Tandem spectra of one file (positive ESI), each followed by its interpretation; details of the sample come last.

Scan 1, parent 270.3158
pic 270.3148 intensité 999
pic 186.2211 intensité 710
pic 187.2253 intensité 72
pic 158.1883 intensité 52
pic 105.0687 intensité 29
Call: Ion formula C18H40N+; adduct and structure open. It comes off at 5.8 min.
Peaks:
- 186.2211 = C12H28N+
- 270.3148 = C18H40N+ (precursor)

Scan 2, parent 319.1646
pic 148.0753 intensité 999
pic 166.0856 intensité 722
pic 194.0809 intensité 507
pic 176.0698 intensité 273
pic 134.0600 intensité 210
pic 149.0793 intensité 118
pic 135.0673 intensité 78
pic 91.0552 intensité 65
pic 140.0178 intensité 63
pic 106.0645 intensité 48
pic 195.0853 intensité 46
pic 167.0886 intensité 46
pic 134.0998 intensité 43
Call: C17H23N2O4+; most likely C17H22N2O4 as [M+H]+. No structure assigned. It comes off at 3.9 min.
Peaks:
- 106.0645 = C7H8N+
- 134.0600 = C8H8NO+
- 148.0753 = C9H10NO+
- 166.0856 = C9H12NO2+
- 176.0698 = C10H10NO2+
- 194.0809 = C10H12NO3+

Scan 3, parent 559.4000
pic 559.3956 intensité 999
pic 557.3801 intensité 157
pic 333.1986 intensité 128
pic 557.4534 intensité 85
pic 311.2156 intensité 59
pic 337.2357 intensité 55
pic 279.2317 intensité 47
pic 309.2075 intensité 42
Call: No annotation. It comes off at 8.0 min.

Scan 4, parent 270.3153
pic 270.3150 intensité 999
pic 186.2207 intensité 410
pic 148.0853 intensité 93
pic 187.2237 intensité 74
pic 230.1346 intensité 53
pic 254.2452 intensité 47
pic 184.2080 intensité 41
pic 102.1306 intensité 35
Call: Ion formula C18H40N+; adduct and structure open. It comes off at 12.2 min.
Peaks:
- 186.2207 = C12H28N+
- 270.3150 = C18H40N+ (precursor)

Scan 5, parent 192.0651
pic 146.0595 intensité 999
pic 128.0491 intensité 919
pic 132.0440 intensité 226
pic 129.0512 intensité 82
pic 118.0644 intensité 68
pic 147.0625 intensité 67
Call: Level 2: (2-oxo-2,3-dihydro-1H-indol-3-yl)acetic acid | C10H9NO3 | [M+H]+ | O=C(O)CC1C(O)=Nc2ccccc21. It comes off at 2.4 min.
Peaks:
- 118.0644 = C8H8N+
- 128.0491 = C9H6N+
- 132.0440 = C8H6NO+
- 146.0595 = C9H8NO+

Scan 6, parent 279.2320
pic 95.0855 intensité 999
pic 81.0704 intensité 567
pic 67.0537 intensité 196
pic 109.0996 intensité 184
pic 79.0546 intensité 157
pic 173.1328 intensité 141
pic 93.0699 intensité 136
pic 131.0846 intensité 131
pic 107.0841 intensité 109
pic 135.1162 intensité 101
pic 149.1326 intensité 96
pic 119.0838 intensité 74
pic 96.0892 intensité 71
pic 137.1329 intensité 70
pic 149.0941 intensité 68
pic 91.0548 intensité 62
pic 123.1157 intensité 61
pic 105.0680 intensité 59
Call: Ion formula C18H31O2+; adduct and structure open. It comes off at 6.5 min.
Peaks:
- 67.0537 = C5H7+
- 79.0546 = C6H7+
- 81.0704 = C6H9+
- 91.0548 = C7H7+
- 93.0699 = C7H9+
- 95.0855 = C7H11+
- 123.1157 = C9H15+
- 131.0846 = C10H11+
- 135.1162 = C10H15+
- 137.1329 = C10H17+
- 149.1326 = C11H17+

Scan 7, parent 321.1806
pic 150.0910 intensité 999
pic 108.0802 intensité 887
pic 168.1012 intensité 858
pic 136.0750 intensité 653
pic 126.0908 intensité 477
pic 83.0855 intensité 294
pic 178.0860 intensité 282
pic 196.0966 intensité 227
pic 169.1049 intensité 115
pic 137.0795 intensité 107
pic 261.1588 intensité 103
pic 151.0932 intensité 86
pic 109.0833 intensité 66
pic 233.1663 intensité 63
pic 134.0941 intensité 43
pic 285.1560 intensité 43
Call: Ion formula C17H25N2O4+; adduct and structure open. It comes off at 3.9 min.
Peaks:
- 83.0855 = C6H11+
- 108.0802 = C7H10N+
- 126.0908 = C7H12NO+
- 136.0750 = C8H10NO+
- 150.0910 = C9H12NO+
- 168.1012 = C9H14NO2+
- 178.0860 = C10H12NO2+
- 196.0966 = C10H14NO3+
- 261.1588 = C15H21N2O2+

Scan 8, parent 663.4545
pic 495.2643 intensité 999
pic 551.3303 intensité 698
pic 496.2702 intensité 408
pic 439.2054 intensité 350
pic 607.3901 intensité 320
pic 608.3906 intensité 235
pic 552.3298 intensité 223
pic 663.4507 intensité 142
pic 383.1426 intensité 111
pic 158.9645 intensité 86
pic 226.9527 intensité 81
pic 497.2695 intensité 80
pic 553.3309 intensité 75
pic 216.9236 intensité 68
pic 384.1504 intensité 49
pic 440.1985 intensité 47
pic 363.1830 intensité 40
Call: Level 2: Tris(2,4-di-tert-butylphenyl)phosphate | C42H63O4P | [M+H]+ | CC(C)(C)c1ccc(OP(=O)(Oc2ccc(C(C)(C)C)cc2C(C)(C)C)Oc2ccc(C(C)(C)C)cc2C(C)(C)C)c(C(C)(C)C)c1. It comes off at 10.9 min.
Peaks:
- 495.2643 = C30H40O4P+
- 607.3901 = C38H56O4P+
- 663.4507 = C42H64O4P+ (precursor)

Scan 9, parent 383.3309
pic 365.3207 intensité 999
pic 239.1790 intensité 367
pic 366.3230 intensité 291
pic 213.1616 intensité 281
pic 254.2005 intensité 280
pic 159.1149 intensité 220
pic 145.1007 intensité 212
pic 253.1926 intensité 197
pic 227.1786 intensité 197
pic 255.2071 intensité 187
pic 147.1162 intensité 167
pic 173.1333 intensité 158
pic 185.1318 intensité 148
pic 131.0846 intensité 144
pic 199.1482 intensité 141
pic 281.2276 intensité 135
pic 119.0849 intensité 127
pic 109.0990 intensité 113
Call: Ion formula C27H43O+; adduct and structure open. Likely class: Steroids and steroid derivatives. It comes off at 6.0 min.
Chance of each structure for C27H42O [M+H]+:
- 7-dehydrodesmosterol, CC(C)=CCCC(C)C1CCC2C3=CC=C4CC(O)CCC4(C)C3CCC21C, p=0.27
- C=C(C)CCCC(C)C1CCC2C3=CC=C4CC(O)CCC4(C)C3CCC21C, p=0.09
- 5,7,22-Cholestatrien-3beta-ol, CC(C)CC=CC(C)C1CCC2C3=CC=C4CC(O)CCC4(C)C3CCC21C, p=0.06
- zymosterone, CC(C)=CCCC(C)C1CCC2C3=C(CCC21C)C1(C)CCC(=O)CC1CC3, p=0.04
- other, p=0.54
Peaks:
- 119.0849 = C9H11+
- 131.0846 = C10H11+
- 145.1007 = C11H13+
- 147.1162 = C11H15+
- 185.1318 = C14H17+
- 199.1482 = C15H19+
- 227.1786 = C17H23+
- 239.1790 = C18H23+
- 365.3207 = C27H41+

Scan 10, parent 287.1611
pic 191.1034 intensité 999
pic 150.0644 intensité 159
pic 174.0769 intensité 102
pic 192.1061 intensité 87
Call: C14H18N6O, seen as [M+H]+. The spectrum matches abacavir, Nc1nc(NC2CC2)c2ncn(C3C=CC(CO)C3)c2n1 (MSI level 2). It comes off at 2.3 min.
Peaks:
- 174.0769 = C8H8N5+
- 191.1034 = C8H11N6+

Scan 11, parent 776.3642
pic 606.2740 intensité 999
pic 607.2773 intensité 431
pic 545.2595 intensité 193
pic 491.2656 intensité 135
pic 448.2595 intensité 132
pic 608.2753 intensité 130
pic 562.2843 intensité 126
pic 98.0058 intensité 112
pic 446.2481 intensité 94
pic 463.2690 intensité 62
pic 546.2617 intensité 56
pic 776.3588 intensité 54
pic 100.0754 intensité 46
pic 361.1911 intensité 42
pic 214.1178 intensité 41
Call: [M+H]+ of C40H53N7O5S2: Cobicistat, CC(C)c1nc(CN(C)C(=O)NC(CCN2CCOCC2)C(=O)NC(CCC(Cc2ccccc2)NC(=O)OCc2cncs2)Cc2ccccc2)cs1. Likely class: Carboxylic acids and derivatives. It comes off at 5.3 min.
Chance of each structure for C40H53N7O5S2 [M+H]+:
- Cobicistat, CC(C)c1nc(CN(C)C(=O)NC(CCN2CCOCC2)C(=O)NC(CCC(Cc2ccccc2)NC(=O)OCc2cncs2)Cc2ccccc2)cs1, p=0.93
- other, p=0.07
Peaks:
- 98.0058 = C4H4NS+
- 100.0754 = C5H10NO+ methylene-morpholinium
- 214.1178 = C9H16N3O3+
- 776.3588 = C40H54N7O5S2+ (precursor)

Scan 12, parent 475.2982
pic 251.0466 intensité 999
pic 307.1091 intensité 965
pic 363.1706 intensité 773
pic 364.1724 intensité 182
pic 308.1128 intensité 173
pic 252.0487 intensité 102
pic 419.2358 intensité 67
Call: C28H44O4P+; most likely C28H43O4P as [M+H]+. No structure assigned. It comes off at 7.9 min.
Chance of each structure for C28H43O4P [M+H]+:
- bis(2,4-ditert-butylphenyl) hydrogen phosphate, CC(C)(C)c1ccc(OP(=O)(O)Oc2ccc(C(C)(C)C)cc2C(C)(C)C)c(C(C)(C)C)c1, p=0.30
- bis(2,6-ditert-butylphenyl) hydrogen phosphate, CC(C)(C)c1cccc(C(C)(C)C)c1OP(=O)(O)Oc1c(C(C)(C)C)cccc1C(C)(C)C, p=0.07
- CC(C)(C)CC(C)(C)c1ccc(OP(=O)(O)Oc2ccc(C(C)(C)CC(C)(C)C)cc2)cc1, p=0.04
- bis(3,5-ditert-butylphenyl) hydrogen phosphate, CC(C)(C)c1cc(OP(=O)(O)Oc2cc(C(C)(C)C)cc(C(C)(C)C)c2)cc(C(C)(C)C)c1, p=0.03
- other, p=0.56
Peaks:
- 251.0466 = C12H12O4P+
- 307.1091 = C16H20O4P+
- 363.1706 = C20H28O4P+

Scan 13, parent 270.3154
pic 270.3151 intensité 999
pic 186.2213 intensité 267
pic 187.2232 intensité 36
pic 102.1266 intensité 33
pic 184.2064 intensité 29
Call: Ion formula C18H40N+; adduct and structure open. It comes off at 5.9 min.
Peaks:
- 102.1266 = C6H16N+
- 186.2213 = C12H28N+
- 270.3151 = C18H40N+ (precursor)

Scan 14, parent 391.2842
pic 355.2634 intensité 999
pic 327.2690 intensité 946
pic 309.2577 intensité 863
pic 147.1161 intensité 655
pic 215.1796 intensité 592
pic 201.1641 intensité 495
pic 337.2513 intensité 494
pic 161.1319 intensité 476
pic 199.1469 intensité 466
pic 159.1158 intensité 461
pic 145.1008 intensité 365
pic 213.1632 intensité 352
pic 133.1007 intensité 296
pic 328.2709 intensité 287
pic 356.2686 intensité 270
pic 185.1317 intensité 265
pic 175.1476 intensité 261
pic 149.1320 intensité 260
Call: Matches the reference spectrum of 12-Ketolithocholic acid. Formula C24H38O4, ion [M+H]+, structure CC(CCC(=O)O)C1CCC2C3CCC4CC(O)CCC4(C)C3CC(=O)C12C. It comes off at 5.4 min.
Peaks:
- 133.1007 = C10H13+
- 145.1008 = C11H13+
- 147.1161 = C11H15+
- 149.1320 = C11H17+
- 159.1158 = C12H15+
- 161.1319 = C12H17+
- 175.1476 = C13H19+
- 185.1317 = C14H17+
- 199.1469 = C15H19+
- 201.1641 = C15H21+
- 213.1632 = C16H21+
- 215.1796 = C16H23+
- 309.2577 = C23H33+
- 337.2513 = C24H33O+
- 355.2634 = C24H35O2+

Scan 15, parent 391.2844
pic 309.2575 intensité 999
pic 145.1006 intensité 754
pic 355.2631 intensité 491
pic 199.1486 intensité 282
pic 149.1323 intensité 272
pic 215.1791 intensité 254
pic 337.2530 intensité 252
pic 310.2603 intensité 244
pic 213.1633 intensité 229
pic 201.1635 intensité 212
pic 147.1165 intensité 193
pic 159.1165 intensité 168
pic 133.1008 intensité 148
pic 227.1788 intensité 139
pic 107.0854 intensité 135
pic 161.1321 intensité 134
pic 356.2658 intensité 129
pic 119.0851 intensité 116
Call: C24H38O4, seen as [M+H]+. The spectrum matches 12-Ketolithocholic acid, CC(CCC(=O)O)C1CCC2C3CCC4CC(O)CCC4(C)C3CC(=O)C12C (MSI level 2). It comes off at 5.6 min.
Peaks:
- 107.0854 = C8H11+
- 119.0851 = C9H11+
- 133.1008 = C10H13+
- 145.1006 = C11H13+
- 147.1165 = C11H15+
- 149.1323 = C11H17+
- 159.1165 = C12H15+
- 161.1321 = C12H17+
- 201.1635 = C15H21+
- 213.1633 = C16H21+
- 215.1791 = C16H23+
- 227.1788 = C17H23+
- 309.2575 = C23H33+
- 337.2530 = C24H33O+
- 355.2631 = C24H35O2+

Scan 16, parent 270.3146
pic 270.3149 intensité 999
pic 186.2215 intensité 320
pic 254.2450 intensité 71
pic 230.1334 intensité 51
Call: Ion formula C18H40N+; adduct and structure open. It comes off at 11.2 min.
Peaks:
- 186.2215 = C12H28N+
- 270.3149 = C18H40N+ (precursor)

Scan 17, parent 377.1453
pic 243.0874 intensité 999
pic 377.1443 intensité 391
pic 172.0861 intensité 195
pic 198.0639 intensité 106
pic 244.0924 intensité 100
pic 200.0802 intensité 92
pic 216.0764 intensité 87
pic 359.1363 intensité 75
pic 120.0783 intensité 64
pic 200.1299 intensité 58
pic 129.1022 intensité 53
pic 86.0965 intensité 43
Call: Level 3: C17H20N4O6 | [M+H]+ | Riboflavin or isomer | Cc1cc2nc3c(=O)[nH]c(=O)nc-3n(CC(O)C(O)C(O)CO)c2cc1C. It comes off at 2.8 min.
Peaks:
- 172.0861 = C10H10N3+
- 200.0802 = C11H10N3O+
- 243.0874 = C12H11N4O2+
- 377.1443 = C17H21N4O6+ (precursor)

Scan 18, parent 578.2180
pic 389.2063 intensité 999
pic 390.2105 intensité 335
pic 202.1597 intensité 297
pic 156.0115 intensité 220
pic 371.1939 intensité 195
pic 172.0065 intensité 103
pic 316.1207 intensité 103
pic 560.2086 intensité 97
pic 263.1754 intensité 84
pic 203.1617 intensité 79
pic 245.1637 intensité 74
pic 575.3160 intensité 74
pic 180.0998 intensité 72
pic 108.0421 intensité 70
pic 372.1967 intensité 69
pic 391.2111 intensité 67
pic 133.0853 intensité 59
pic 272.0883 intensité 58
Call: No confident match or formula. It comes off at 4.8 min.

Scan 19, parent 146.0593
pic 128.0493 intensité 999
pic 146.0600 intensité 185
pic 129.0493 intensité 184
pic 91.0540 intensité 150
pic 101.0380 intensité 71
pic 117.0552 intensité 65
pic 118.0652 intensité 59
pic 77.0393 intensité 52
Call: Ion formula C9H8NO+; adduct and structure open. Likely class: Isoquinolines and derivatives. May be an in-source fragment. It comes off at 2.4 min.
Peaks:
- 77.0393 = C6H5+
- 91.0540 = C7H7+
- 101.0380 = C8H5+
- 118.0652 = C8H8N+
- 128.0493 = C9H6N+
- 146.0600 = C9H8NO+ (precursor)

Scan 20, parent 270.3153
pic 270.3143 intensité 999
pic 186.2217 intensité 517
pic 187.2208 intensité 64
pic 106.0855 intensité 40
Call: Ion formula C18H40N+; adduct and structure open. It comes off at 10.1 min.
Peaks:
- 186.2217 = C12H28N+
- 270.3143 = C18H40N+ (precursor)

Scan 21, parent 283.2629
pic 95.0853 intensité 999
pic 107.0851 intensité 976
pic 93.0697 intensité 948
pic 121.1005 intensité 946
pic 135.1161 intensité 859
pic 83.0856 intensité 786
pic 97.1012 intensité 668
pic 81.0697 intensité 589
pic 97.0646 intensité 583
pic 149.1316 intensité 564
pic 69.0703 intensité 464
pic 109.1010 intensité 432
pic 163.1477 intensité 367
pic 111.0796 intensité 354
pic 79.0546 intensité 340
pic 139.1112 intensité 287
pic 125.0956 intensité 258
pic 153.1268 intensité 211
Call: Ion formula C18H35O2+; adduct and structure open. It comes off at 7.0 min.
Peaks:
- 69.0703 = C5H9+
- 79.0546 = C6H7+
- 81.0697 = C6H9+
- 83.0856 = C6H11+
- 93.0697 = C7H9+
- 95.0853 = C7H11+
- 97.0646 = C6H9O+
- 97.1012 = C7H13+
- 107.0851 = C8H11+
- 109.1010 = C8H13+
- 111.0796 = C7H11O+
- 121.1005 = C9H13+
- 125.0956 = C8H13O+
- 135.1161 = C10H15+
- 139.1112 = C9H15O+
- 149.1316 = C11H17+
- 153.1268 = C10H17O+

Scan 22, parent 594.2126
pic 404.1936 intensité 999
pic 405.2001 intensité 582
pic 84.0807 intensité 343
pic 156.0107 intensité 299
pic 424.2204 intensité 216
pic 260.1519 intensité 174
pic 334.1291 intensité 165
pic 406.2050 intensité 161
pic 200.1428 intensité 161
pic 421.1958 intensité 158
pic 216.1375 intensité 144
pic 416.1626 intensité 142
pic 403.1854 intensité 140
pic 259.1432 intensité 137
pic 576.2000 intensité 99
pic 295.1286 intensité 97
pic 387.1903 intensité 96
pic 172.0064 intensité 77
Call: Formula only (level 4): C25H29F2N7O8, [M+H]+. It comes off at 3.8 min.
Peaks:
- 84.0807 = C5H10N+
- 576.2000 = C25H28F2N7O7+

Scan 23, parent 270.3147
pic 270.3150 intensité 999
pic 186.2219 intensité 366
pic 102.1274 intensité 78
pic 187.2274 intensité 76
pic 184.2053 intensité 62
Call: Ion formula C18H40N+; adduct and structure open. It comes off at 10.7 min.
Peaks:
- 102.1274 = C6H16N+
- 184.2053 = C12H26N+
- 186.2219 = C12H28N+
- 270.3150 = C18H40N+ (precursor)

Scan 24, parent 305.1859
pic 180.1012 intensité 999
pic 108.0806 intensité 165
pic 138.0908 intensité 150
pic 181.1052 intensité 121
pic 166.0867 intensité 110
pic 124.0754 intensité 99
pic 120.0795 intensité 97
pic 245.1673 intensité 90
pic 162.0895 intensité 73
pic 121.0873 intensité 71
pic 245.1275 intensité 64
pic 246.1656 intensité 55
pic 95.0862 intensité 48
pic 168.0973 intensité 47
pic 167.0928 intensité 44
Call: Ion formula C17H25N2O3+; adduct and structure open. It comes off at 3.6 min.
Peaks:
- 108.0806 = C7H10N+
- 120.0795 = C8H10N+
- 124.0754 = C7H10NO+
- 138.0908 = C8H12NO+
- 180.1012 = C10H14NO2+
- 245.1275 = C14H17N2O2+

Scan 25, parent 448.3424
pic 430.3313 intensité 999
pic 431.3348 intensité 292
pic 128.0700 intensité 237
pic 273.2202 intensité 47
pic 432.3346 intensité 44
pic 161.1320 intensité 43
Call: Ion formula C27H46NO4+; adduct and structure open. It comes off at 4.2 min.
Peaks:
- 128.0700 = C6H10NO2+
- 161.1320 = C12H17+
- 273.2202 = C19H29O+
- 430.3313 = C27H44NO3+

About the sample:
Source: Homo sapiens
MS platform: maXis
Preparation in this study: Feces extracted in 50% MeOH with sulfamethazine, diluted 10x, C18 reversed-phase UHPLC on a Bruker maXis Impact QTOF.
Extract: 50% methanol
Material: feces
Treatment: no buffer
Method: C18 RP-UHPLC, Bruker maXis Impact
Clinical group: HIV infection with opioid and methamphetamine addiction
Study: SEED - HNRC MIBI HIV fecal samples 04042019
Keywords: CMI, SEED, HIV, fecal, Human
